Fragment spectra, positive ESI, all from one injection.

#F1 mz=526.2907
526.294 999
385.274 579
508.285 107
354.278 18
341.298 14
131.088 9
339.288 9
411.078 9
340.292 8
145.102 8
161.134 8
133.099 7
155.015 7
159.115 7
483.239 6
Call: LPE 22:6, C27H44NO7P, [M+H]+; lysophosphatidylethanolamine by its class-specific fragments. Retention 1.3 min.
Peak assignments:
  526.294 precursor
  508.285 C27H43NO6P+ (H2O lost)
  385.274 C25H37O3+

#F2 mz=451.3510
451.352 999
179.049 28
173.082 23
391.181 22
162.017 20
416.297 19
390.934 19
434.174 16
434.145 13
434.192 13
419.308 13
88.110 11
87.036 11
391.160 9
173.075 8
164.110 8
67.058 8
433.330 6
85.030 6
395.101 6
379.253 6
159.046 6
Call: No confident match or formula. Retention 1.4 min.

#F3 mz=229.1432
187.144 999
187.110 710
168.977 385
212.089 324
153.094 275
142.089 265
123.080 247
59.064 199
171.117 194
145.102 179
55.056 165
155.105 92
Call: Unknown. Retention 1.4 min.

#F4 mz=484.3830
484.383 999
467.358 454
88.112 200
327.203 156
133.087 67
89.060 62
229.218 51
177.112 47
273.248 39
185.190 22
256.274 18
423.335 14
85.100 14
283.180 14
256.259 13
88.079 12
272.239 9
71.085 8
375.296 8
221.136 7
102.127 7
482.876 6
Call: Composition C24H54NO8+; not identified further. Likely class: Organooxygen compounds. (p = 0.99). Retention 1.2 min.
Peak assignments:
  484.383 precursor
  467.358 C24H51O8+ (NH3 lost)
  327.203 C14H31O8+
  185.190 C12H25O+
  177.112 C8H17O4+
  133.087 C6H13O3+
  89.060 C4H9O2+

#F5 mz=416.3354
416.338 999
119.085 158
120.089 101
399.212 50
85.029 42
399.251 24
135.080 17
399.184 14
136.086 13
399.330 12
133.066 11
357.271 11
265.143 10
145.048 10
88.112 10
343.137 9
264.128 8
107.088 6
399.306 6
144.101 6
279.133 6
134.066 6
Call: Not annotated. Retention 1.2 min.

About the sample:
Sample origin: Mus musculus
Study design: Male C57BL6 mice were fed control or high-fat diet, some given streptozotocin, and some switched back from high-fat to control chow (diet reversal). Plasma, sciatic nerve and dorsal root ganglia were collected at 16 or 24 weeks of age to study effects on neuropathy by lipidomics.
This injection: time: 24 weeks of age; treatment: high-fat diet plus streptozotocin, diet reversed to control; material: sciatic nerve; strain: C57BL/6
Title: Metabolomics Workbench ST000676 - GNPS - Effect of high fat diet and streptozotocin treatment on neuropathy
